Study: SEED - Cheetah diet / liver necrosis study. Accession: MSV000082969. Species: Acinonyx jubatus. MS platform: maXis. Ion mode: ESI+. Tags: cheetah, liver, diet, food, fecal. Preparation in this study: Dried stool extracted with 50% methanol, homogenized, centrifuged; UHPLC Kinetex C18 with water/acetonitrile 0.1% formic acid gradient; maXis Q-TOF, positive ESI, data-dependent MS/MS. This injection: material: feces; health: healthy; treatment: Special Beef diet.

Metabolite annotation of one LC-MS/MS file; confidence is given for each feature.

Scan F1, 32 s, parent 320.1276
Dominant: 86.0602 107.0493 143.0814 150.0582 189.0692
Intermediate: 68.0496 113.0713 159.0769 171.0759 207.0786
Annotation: C12H22N3O5S+; most likely C12H21N3O5S as [M+H]+. No structure assigned.
Ranked candidates for C12H21N3O5S [M+H]+: 19% CSCCC(NC(=O)CNC(=O)C1CC(O)CN1)C(=O)O (in silico); 81% not listed
Annotated peaks: 68.0496: C4H6N+; 86.0602: C4H8NO+; 107.0493: C7H7O+; 113.0713: C5H9N2O+; 143.0814: C6H11N2O2+ (loss of C6H11NO3S); 150.0582: C5H12NO2S+ (loss of C7H10N2O3); 159.0769: C6H11N2O3+ (loss of C6H11NO2S); 171.0759: C7H11N2O3+ (loss of C5H11NO2S); 189.0692: C7H13N2O2S+ (loss of C5H9NO3)

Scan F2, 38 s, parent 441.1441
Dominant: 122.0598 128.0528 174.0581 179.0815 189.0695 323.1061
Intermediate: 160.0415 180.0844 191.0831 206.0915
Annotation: C18H25N4O7S+; most likely C18H24N4O7S as [M+H]+. No structure assigned. Likely class: Carboxylic acids and derivatives.
Annotated peaks: 122.0598: C7H8NO+; 128.0528: C6H10NS+; 174.0581: C7H12NO2S+; 179.0815: C9H11N2O2+; 206.0915: C10H12N3O2+; 323.1061: C15H19N2O4S+ (loss of C3H6N2O3)

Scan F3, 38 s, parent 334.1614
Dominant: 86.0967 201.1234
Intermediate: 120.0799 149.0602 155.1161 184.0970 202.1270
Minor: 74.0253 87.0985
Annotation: C13H24N3O7+; most likely C13H23N3O7 as [M+H]+. No structure assigned.
Annotated peaks: 86.0967: C5H12N+; 120.0799: C8H10N+; 149.0602: C9H9O2+ (loss of C4H15N3O5); 184.0970: C9H14NO3+ (loss of C4H10N2O4); 201.1234: C9H17N2O3+ (loss of C4H7NO4)

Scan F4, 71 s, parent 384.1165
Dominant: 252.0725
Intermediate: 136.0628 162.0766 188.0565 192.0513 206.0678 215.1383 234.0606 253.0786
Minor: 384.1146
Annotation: [M+H]+ of S-N6-succinyladenosine (C14H17N5O8); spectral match. C1(O)C(CO)OC(n2cnc3c(NC(CC(=O)O)C(=O)O)ncnc32)C1O Isomers are not excluded. Belongs to Purine nucleosides.
Annotated peaks: 136.0628: C7H8N2O+•; 188.0565: C8H6N5O+ (loss of C6H12O7); 192.0513: C7H6N5O2+ (loss of C7H12O6); 206.0678: C8H8N5O2+ (loss of C6H10O6); 234.0606: C8H12NO7+ (loss of C6H6N4O); 252.0725: C9H10N5O4+ from *n1cnc2c(NC(CC(=O)O)C(=O)O)ncnc21; 384.1146: C14H18N5O8+ precursor

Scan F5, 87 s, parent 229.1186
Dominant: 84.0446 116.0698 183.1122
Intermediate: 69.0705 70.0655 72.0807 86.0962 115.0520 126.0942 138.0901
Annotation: C10H17N2O4+; most likely C10H16N2O4 as [M+H]+. No structure assigned. Likely class: Carboxylic acids and derivatives.
Ranked candidates for C10H16N2O4 [M+H]+: 24% Pyroglutamylvaline, CC(C)C(NC(=O)C1CCC(=O)N1)C(=O)O; 3% Hydroxyprolyl-Proline, O=C(O)C1CCCN1C(=O)C1CC(O)CN1; 3% CC(C)C(N)C(=O)N1C(=O)CCC1C(=O)O; 70% not listed
Annotated peaks: 69.0705: C5H9+ (loss of C5H8N2O4); 70.0655: C4H8N+ (loss of C6H9NO4); 72.0807: C4H10N+ (loss of C6H7NO4); 84.0446: C4H6NO+ (loss of C6H11NO3); 86.0962: C5H12N+ (loss of C5H5NO4); 116.0698: C5H10NO2+ (loss of C5H7NO2); 183.1122: C9H15N2O2+ (loss of CH2O2)

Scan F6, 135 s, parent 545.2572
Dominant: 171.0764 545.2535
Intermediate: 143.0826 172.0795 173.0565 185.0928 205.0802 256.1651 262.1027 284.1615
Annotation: C22H37N6O10+; most likely C22H36N6O10 as [M+H]+. No structure assigned. Likely class: Polypeptides.
Annotated peaks: 171.0764: C7H11N2O3+; 185.0928: C8H13N2O3+; 256.1651: C12H22N3O3+; 262.1027: C9H16N3O6+; 545.2535: C22H37N6O10+ precursor

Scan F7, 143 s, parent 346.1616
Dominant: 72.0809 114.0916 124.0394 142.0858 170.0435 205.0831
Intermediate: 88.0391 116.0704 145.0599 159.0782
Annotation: C14H24N3O7+; most likely C14H23N3O7 as [M+H]+. No structure assigned. Likely class: Polypeptides.
Ranked candidates for C14H23N3O7 [M+H]+: 22% CC(=O)NC(C(=O)NC(CC(=O)O)C(=O)NC(C)C(=O)O)C(C)C (in silico); 3% CC(=O)NC(C(=O)NC(C)C(=O)NC(CC(=O)O)C(=O)O)C(C)C; 75% not listed
Annotated peaks: 72.0809: C4H10N+; 88.0391: C3H6NO2+; 114.0916: C6H12NO+; 116.0704: C5H10NO2+; 124.0394: C6H6NO2+; 142.0858: C7H12NO2+; 145.0599: C5H9N2O3+; 159.0782: C9H9N3+•

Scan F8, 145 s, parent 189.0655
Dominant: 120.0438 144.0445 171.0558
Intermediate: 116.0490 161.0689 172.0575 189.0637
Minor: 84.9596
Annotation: C10H9N2O2+; most likely C10H8N2O2 as [M+H]+. No structure assigned.
Annotated peaks: 116.0490: C8H6N+ (loss of C2H3NO2); 120.0438: C7H6NO+ (loss of C3H3NO); 144.0445: C9H6NO+ (loss of CH3NO); 171.0558: C10H7N2O+ (loss of H2O); 189.0637: C10H9N2O2+ precursor

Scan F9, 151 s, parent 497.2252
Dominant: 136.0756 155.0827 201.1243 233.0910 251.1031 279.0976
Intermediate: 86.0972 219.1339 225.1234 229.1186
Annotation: C22H33N4O9+; most likely C22H32N4O9 as [M+H]+. No structure assigned. Likely class: Polypeptides.
Annotated peaks: 86.0972: C5H12N+; 136.0756: C8H10NO+; 219.1339: C9H19N2O4+; 225.1234: C11H17N2O3+; 229.1186: C10H17N2O4+; 233.0910: C12H13N2O3+; 251.1031: C12H15N2O4+; 279.0976: C13H15N2O5+

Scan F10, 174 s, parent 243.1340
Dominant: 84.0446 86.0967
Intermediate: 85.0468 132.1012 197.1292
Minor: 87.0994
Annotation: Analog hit: Pyroglutamylvaline | CC(C)C(NC(=O)C1CCC(=O)N1)C(=O)O | [M+H]+ | delta +14.0157 | +CH2. Likely C11H18N2O4, observed as [M+H]+. Suggests one more CH2 (methylated form or homolog). The scaffold is a hypothesis.
Annotated peaks: 84.0446: C4H6NO+ (loss of C7H13NO3); 86.0967: C5H12N+ (loss of C6H7NO4); 132.1012: C6H14NO2+ (loss of C5H5NO2); 197.1292: C10H17N2O2+ (loss of CH2O2)

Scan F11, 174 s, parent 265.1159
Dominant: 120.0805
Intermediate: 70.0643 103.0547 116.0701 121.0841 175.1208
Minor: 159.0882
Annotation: Composition C11H18N2NaO4+; not identified further. Likely class: Carboxylic acids and derivatives. This ion alone may not settle the call.
Annotated peaks: 70.0643: C4H8N+ (loss of C7H10NNaO4); 103.0547: C8H7+ (loss of C3H11N2NaO4); 116.0701: C5H10NO2+ (loss of C6H8NNaO2); 120.0805: C8H10N+ (loss of C3H8NNaO4); 159.0882: C8H12N2Na+ (loss of C3H6O4); 175.1208: C9H16N2Na+ (loss of C2H2O4)

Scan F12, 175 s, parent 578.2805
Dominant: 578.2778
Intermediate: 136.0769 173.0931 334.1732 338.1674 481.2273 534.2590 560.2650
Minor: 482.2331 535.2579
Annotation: C25H41N5NaO9+; most likely C25H41N5O9 as [M+Na]+. No structure assigned. This ion alone may not settle the call.
Annotated peaks: 173.0931: C10H14NaO+; 578.2778: C25H41N5NaO9+ precursor

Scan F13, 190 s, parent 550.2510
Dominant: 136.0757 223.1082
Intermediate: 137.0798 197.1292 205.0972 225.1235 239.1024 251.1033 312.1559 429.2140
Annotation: C25H36N5O9+; most likely C25H35N5O9 as [M+H]+. No structure assigned. Likely class: Polypeptides.
Ranked candidates for C25H35N5O9 [M+H]+: 12% CC(C)CC(NC(=O)C1CCC(=O)N1)C(=O)NC(CO)C(=O)NC(Cc1ccc(O)cc1)C(=O)NCC(=O)O (in silico); 4% CCC(C)C(NC(=O)C1CCC(=O)N1)C(=O)NC(CO)C(=O)NC(Cc1ccc(O)cc1)C(=O)NCC(=O)O (in silico); 84% not listed
Annotated peaks: 136.0757: C8H10NO+; 197.1292: C10H17N2O2+; 205.0972: C11H13N2O2+; 223.1082: C11H15N2O3+; 225.1235: C11H17N2O3+; 239.1024: C11H15N2O4+; 251.1033: C12H15N2O4+; 312.1559: C14H22N3O5+; 429.2140: C22H29N4O5+ (loss of C3H7NO4)

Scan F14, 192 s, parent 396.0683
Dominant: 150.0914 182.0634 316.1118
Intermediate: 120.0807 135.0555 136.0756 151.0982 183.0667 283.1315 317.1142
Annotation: C16H18N3O5S2+; most likely C16H17N3O5S2 as [M+H]+. No structure assigned.
Ranked candidates for C16H17N3O5S2 [M+H]+: 22% COc1c(C)cnc(CSc2nc3ccc(OS(=O)(=O)O)cc3[nH]2)c1C (in silico); 78% not listed
Annotated peaks: 120.0807: C8H10N+; 135.0555: C7H7N2O+; 136.0756: C8H10NO+; 150.0914: C9H12NO+; 151.0982: C9H13NO+•; 182.0634: C9H12NOS+; 283.1315: C16H17N3O2+•; 316.1118: C16H18N3O2S+ (loss of SO3)

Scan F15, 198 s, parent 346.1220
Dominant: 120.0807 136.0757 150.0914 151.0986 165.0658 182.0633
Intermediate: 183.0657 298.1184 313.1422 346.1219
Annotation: Composition C17H20N3O3S+; not identified further. Likely class: Benzimidazoles.
Annotated peaks: 120.0807: C8H10N+; 136.0757: C8H10NO+; 150.0914: C9H12NO+ (loss of C8H8N2O2S); 151.0986: C9H13NO+•; 165.0658: C8H9N2O2+ (loss of C9H11NOS); 182.0633: C9H12NOS+ (loss of C8H8N2O2); 298.1184: C16H16N3O3+ (loss of CH4S); 313.1422: C17H19N3O3+•; 346.1219: C17H20N3O3S+ precursor

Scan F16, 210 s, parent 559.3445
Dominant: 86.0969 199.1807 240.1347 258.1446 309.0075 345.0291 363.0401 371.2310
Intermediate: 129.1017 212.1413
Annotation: C25H47N6O8+; most likely C25H46N6O8 as [M+H]+. No structure assigned.
Annotated peaks: 86.0969: C5H12N+; 129.1017: C6H13N2O+; 199.1807: C11H23N2O+; 240.1347: C11H18N3O3+; 258.1446: C11H20N3O4+; 371.2310: C22H31N2O3+ (loss of C3H16N4O5)

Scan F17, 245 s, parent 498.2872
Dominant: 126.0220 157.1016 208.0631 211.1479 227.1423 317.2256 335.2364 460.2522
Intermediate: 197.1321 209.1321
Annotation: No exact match. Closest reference: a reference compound, CC(CCC(=O)NCCS(=O)(=O)O)C1CCC2C3C(O)CC4CC(=O)CCC4(C)C3CC(O)C12C ([M+H-H2O]+ 496.2727), shifted by +2.0157 (+H2). That gives C26H44NO6S+. Probably two more hydrogens (a reduced form); the site is not known. Treat the relationship as a lead only.
Annotated peaks: 126.0220: C2H8NO3S+; 157.1016: C12H13+; 197.1321: C15H17+; 208.0631: C7H14NO4S+; 209.1321: C16H17+; 211.1479: C16H19+; 227.1423: C16H19O+; 317.2256: C24H29+ (loss of C2H15NO6S); 335.2364: C24H31O+ (loss of C2H13NO5S)

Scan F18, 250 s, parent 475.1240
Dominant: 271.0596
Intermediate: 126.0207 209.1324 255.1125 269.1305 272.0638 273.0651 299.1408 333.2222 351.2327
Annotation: Composition C23H23O11+; not identified further. Likely class: Flavonoids.
Annotated peaks: 209.1324: C16H17+; 271.0596: C15H11O5+

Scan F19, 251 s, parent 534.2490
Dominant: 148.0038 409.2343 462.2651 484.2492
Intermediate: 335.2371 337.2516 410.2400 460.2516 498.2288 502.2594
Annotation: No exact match. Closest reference: Taurocholic acid, CC(CCC(=O)NCCS(=O)(=O)O)C1CCC2C3C(O)CC4CC(O)CCC4(C)C3CC(O)C12C ([M+Na]+ 538.2809), shifted by -4.0313 (-H4). So [M+Na]+ of C26H41NO7S. The formula is firmer than the structure.
Annotated peaks: 337.2516: C24H33O+ (loss of C2H8NNaO6S); 409.2343: C24H34NaO4+ (loss of C2H7NO3S)

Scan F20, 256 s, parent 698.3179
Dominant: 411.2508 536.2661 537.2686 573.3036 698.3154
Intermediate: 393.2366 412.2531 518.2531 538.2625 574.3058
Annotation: C32H53NNaO12S+; most likely C32H53NO12S as [M+Na]+. No structure assigned. Likely class: Steroids and steroid derivatives.
Annotated peaks: 411.2508: C24H36NaO4+; 518.2531: C26H41NNaO6S+ (loss of C6H12O6); 698.3154: C32H53NNaO12S+ precursor

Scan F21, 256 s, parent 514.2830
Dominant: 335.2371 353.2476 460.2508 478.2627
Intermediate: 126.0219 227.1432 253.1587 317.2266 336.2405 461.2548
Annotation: Composition C26H44NO7S+; not identified further. Likely class: Steroids and steroid derivatives.
Annotated peaks: 126.0219: C2H8NO3S+; 227.1432: C16H19O+; 253.1587: C18H21O+; 317.2266: C24H29+ (loss of C2H15NO7S); 335.2371: C24H31O+ (loss of C2H13NO6S); 353.2476: C24H33O2+ (loss of C2H11NO5S); 460.2508: C26H38NO4S+ (loss of 3 H2O); 478.2627: C26H40NO5S+ (loss of 2 H2O)

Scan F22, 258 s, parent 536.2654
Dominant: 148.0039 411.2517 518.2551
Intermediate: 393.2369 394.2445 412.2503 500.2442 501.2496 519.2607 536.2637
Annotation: Composition C26H43NNaO7S+; not identified further. Likely class: Steroids and steroid derivatives. Co-elutes with F20, which gives this ion as a fragment: possibly formed in the source.
Annotated peaks: 148.0039: C2H7NNaO3S+; 518.2551: C26H41NNaO6S+ (loss of H2O); 536.2637: C26H43NNaO7S+ precursor

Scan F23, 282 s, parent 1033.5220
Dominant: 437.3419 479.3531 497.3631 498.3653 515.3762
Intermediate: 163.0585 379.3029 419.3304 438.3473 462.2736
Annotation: C50H81O22+; most likely C50H80O22 as [M+H]+. No structure assigned. Likely class: Prenol lipids.
Annotated peaks: 419.3304: C30H43O+; 437.3419: C30H45O2+; 479.3531: C32H47O3+; 497.3631: C32H49O4+

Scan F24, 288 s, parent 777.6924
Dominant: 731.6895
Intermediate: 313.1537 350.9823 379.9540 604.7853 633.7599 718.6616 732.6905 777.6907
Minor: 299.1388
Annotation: Composition C47H94NaO6+; not identified further. Likely class: Carboxylic acids and derivatives.
Annotated peaks: 731.6895: C46H92NaO4+ (loss of CH2O2); 777.6907: C47H94NaO6+ precursor

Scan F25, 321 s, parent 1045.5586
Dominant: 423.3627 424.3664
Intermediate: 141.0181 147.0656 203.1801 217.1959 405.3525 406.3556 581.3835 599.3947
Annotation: C52H85O21+; most likely C52H84O21 as [M+H]+. No structure assigned.
Ranked candidates for C52H84O21 [M+H]+: 18% CC1OC(OC2C(OC3C(OC4CCC5(C)C(CCC6(C)C5CC=C5C7CC(C)(C)CC(OC8OCC(O)C(O)C8O)C7(C)CCC56C)C4(C)CO)OC(C(=O)O)C(O)C3O)OCC(O)C2O)C(O)C(O)C1O; 82% not listed
Annotated peaks: 141.0181: C6H5O4+; 147.0656: C6H11O4+; 203.1801: C15H23+; 217.1959: C16H25+; 405.3525: C30H45+; 423.3627: C30H47O+; 581.3835: C36H53O6+; 599.3947: C36H55O7+

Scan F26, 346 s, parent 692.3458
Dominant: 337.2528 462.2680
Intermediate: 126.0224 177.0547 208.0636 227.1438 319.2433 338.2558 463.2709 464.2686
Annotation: C36H54NO10S+; most likely C36H53NO10S as [M+H]+. No structure assigned. Likely class: Steroids and steroid derivatives.
Ranked candidates for C36H53NO10S [M+H]+: 17% COc1cc(C=CC(=O)OC2CCC3(C)C(C2)CC(O)C2C3CC(O)C3(C)C(C(C)CCC(=O)NCCS(=O)(=O)O)CCC23)ccc1O (in silico); 83% not listed
Annotated peaks: 126.0224: C2H8NO3S+; 177.0547: C10H9O3+; 208.0636: C7H14NO4S+; 227.1438: C16H19O+; 337.2528: C24H33O+; 464.2686: C22H42NO7S+

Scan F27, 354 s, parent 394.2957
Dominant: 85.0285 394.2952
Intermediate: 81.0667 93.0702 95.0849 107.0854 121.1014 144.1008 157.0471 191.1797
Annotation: Composition C23H40NO4+; not identified further. Likely class: Fatty Acyls.
Annotated peaks: 85.0285: C4H5O2+; 93.0702: C7H9+; 95.0849: C7H11+; 107.0854: C8H11+; 121.1014: C9H13+; 144.1008: C7H14NO2+; 191.1797: C14H23+; 394.2952: C23H40NO4+ precursor

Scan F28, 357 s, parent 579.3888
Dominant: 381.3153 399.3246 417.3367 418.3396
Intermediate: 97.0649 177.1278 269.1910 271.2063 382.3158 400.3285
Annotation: C33H55O8+; most likely C33H54O8 as [M+H]+. No structure assigned. Likely class: Steroids and steroid derivatives.
Annotated peaks: 97.0649: C6H9O+; 177.1278: C12H17O+; 269.1910: C19H25O+; 271.2063: C19H27O+; 381.3153: C27H41O+ (loss of C6H14O7); 399.3246: C27H43O2+ (loss of C6H12O6); 417.3367: C27H45O3+ (loss of C6H10O5)

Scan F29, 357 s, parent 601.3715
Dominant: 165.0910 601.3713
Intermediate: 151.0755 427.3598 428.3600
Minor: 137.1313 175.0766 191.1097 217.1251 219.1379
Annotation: C33H54NaO8+; most likely C33H54O8 as [M+Na]+. No structure assigned. Likely class: Steroids and steroid derivatives. This ion alone may not settle the call.
Annotated peaks: 151.0755: C9H11O2+; 165.0910: C10H13O2+; 219.1379: C14H19O2+; 601.3713: C33H54NaO8+ precursor

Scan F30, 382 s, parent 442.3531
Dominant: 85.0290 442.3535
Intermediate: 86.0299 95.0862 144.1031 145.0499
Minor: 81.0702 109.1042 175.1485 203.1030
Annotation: acylcarnitine; CAR 18:1;O; C25H47NO5; [M+H]+.
Annotated peaks: 81.0702: C6H9+; 85.0290: C4H5O2+; 95.0862: C7H11+; 145.0499: C6H9O4+; 175.1485: C13H19+; 442.3535: C25H48NO5+ precursor

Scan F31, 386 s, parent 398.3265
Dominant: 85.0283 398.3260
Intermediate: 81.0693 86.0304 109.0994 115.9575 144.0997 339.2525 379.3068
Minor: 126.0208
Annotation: C23H44NO4+; most likely C23H44NO4 as [M]+. No structure assigned. Likely class: Fatty Acyls.
Annotated peaks: 81.0693: C6H9+; 85.0283: C4H5O2+; 339.2525: C20H35O4+ (loss of C3H9N); 379.3068: C23H41NO3+•; 398.3260: C23H44NO4+ precursor

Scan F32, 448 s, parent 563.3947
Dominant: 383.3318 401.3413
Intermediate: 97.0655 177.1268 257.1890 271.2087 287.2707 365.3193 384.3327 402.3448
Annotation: C33H55O7+; most likely C33H54O7 as [M+H]+. No structure assigned. Likely class: Steroids and steroid derivatives.
Annotated peaks: 97.0655: C6H9O+; 177.1268: C12H17O+; 257.1890: C18H25O+; 365.3193: C27H41+ (loss of C6H14O7); 383.3318: C27H43O+ (loss of C6H12O6); 401.3413: C27H45O2+ (loss of C6H10O5)

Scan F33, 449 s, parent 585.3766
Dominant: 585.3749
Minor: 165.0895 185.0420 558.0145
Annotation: C33H54NaO7+; most likely C33H54O7 as [M+Na]+. No structure assigned. Likely class: Steroids and steroid derivatives. This ion alone may not settle the call.
Annotated peaks: 165.0895: C8H14NaO2+; 185.0420: C6H10NaO5+; 585.3749: C33H54NaO7+ precursor
